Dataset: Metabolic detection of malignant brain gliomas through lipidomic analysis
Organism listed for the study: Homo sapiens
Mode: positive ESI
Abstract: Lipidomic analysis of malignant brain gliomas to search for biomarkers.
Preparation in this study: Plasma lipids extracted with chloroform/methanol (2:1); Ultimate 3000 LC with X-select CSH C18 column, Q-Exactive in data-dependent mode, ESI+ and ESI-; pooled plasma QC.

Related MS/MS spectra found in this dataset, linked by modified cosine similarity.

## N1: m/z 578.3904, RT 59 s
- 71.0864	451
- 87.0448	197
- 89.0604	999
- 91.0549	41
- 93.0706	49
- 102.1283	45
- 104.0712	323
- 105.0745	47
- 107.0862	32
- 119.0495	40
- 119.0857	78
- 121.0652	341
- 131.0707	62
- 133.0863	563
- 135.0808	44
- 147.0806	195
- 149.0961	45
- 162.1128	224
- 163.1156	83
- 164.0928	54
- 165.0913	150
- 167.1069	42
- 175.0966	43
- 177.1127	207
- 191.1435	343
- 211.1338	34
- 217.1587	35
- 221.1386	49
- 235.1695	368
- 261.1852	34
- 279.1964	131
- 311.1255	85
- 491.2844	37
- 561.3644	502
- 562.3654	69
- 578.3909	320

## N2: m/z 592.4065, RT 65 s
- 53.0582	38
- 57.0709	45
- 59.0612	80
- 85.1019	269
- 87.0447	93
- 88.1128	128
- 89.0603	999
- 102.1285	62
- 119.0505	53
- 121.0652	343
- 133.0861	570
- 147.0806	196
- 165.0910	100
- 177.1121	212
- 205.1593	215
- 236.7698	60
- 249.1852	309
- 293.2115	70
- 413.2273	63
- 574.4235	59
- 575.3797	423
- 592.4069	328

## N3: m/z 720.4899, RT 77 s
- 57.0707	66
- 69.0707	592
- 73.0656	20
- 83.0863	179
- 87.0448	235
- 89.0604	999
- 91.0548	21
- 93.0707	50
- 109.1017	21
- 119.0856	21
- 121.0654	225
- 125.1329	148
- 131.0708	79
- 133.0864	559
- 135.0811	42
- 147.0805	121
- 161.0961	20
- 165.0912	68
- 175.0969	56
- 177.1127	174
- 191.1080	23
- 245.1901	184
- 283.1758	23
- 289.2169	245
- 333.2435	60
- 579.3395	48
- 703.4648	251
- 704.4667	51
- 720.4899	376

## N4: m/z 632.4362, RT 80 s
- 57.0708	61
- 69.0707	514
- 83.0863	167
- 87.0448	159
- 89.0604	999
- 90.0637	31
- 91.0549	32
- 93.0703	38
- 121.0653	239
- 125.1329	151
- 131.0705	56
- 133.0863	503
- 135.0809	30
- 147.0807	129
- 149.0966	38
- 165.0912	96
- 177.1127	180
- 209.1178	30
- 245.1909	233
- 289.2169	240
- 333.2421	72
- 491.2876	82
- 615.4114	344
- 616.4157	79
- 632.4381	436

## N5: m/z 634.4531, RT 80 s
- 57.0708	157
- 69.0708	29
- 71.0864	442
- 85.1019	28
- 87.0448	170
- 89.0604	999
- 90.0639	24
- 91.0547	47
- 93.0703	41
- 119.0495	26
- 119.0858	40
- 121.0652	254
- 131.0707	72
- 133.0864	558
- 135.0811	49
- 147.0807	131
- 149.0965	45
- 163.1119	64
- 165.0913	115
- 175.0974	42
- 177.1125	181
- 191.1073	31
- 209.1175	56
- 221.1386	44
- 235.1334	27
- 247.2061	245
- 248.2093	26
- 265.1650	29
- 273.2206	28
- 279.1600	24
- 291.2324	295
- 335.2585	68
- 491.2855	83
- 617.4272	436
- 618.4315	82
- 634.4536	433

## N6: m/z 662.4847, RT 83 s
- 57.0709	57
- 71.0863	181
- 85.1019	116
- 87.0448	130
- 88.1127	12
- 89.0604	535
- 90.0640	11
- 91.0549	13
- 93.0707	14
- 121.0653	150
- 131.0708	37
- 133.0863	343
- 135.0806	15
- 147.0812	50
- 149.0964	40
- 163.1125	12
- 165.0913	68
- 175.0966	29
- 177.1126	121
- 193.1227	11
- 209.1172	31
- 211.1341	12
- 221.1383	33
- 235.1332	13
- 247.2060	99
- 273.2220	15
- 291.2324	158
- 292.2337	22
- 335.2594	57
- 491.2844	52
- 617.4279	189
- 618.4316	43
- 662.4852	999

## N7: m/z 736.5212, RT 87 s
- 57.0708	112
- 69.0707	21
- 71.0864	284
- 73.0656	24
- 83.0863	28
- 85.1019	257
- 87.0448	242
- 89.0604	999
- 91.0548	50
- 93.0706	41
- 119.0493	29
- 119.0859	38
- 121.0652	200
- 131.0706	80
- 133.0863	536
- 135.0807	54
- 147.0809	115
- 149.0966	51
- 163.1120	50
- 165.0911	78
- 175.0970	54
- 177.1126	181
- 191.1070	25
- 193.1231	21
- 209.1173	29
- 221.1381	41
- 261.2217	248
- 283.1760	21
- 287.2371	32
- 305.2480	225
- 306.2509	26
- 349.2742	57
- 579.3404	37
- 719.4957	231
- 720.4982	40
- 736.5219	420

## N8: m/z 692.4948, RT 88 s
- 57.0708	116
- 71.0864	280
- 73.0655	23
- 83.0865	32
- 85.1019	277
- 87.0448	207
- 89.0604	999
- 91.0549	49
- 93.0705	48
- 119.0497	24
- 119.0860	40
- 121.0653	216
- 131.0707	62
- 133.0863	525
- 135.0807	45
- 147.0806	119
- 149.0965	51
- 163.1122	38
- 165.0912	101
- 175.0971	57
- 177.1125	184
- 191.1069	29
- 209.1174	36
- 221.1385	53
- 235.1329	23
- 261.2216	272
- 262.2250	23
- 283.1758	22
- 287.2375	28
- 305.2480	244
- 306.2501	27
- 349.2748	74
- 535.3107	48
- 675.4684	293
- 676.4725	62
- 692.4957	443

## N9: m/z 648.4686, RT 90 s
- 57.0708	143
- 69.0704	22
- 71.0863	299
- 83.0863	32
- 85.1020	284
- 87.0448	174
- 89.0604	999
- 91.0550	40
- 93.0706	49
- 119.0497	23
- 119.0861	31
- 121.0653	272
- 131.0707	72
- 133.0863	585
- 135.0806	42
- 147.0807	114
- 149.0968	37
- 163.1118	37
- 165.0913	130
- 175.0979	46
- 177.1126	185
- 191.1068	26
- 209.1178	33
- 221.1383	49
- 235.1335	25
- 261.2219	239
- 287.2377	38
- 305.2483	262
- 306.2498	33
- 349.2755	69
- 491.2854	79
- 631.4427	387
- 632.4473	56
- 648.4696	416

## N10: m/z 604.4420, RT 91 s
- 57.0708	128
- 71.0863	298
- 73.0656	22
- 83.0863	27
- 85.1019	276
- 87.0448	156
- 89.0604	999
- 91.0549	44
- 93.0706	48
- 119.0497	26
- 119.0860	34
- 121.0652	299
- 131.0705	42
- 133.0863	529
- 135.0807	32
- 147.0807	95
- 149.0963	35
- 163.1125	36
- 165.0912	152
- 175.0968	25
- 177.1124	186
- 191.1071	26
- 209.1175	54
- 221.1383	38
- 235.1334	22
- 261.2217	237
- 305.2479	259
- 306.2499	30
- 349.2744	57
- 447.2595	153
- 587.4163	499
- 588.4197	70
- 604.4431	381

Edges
N9 = N5 +CH2 (14.0155)
N6 = N5 +C2H4 (28.0317)
N5 = N4 +H2 (2.0169)
N5 = N1 +C4H8 (56.0626)
N8 = N9 +C2H4O (44.0262)
N7 = N9 +C4H8O2 (88.0526)
N9 = N10 +C2H4O (44.0266)
N9 = N2 +C4H8 (56.0621)
N3 = N4 +C4H8O2 (88.0537)

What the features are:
N5: Assigned ions: 133.0864 C6H13O3+, 89.0604 C4H9O2+, 71.0864 C5H11+. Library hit: Nonoxynol-9; C33H60O10; [M+NH4]+; CCCCCCCCCc1ccc(OCCOCCOCCOCCOCCOCCOCCOCCOCCO)cc1. (Benzenoids > Phenol ethers)
N9: Assigned ions: 631.4427 C34H63O10+, 71.0863 C5H11+. Level 3: related to the [M+NH4]+ ion of Nonoxynol-9, CCCCCCCCCc1ccc(OCCOCCOCCOCCOCCOCCOCCOCCOCCO)cc1, with +CH2 (+14.0157 Da). Ion C34H66NO10+, neutral C34H62O10. Probably one more CH2 (methylated form or homolog); the site is not known.
N6: Likely formula C35H64O10 ([M+NH4]+, ion C35H68NO10+).
N4: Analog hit: Nonoxynol-9 | CCCCCCCCCc1ccc(OCCOCCOCCOCCOCCOCCOCCOCCOCCO)cc1 | [M+NH4]+ | delta -2.0157 | -H2. Likely C33H58O10, observed as [M+NH4]+. Probably two fewer hydrogens (one more ring or double bond); the site is not known.
N1: The ion is C29H56NO10+.
N8: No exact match. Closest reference: Nonoxynol-9, CCCCCCCCCc1ccc(OCCOCCOCCOCCOCCOCCOCCOCCOCCO)cc1 ([M+NH4]+ 634.4525), shifted by +58.0419 (+C3H6O). Formula C36H66O11, [M+NH4]+. The formula is firmer than the structure.
N7: Propagated from N9 (+C4H8O2): C38H70O12 as [M+NH4]+.
N10: Likely formula C32H58O9 ([M+NH4]+, ion C32H62NO9+).
N2: The ion is C30H58NO10+. Class: Phenol ethers.
N3: Level 4: C37H66O12 | [M+NH4]+.
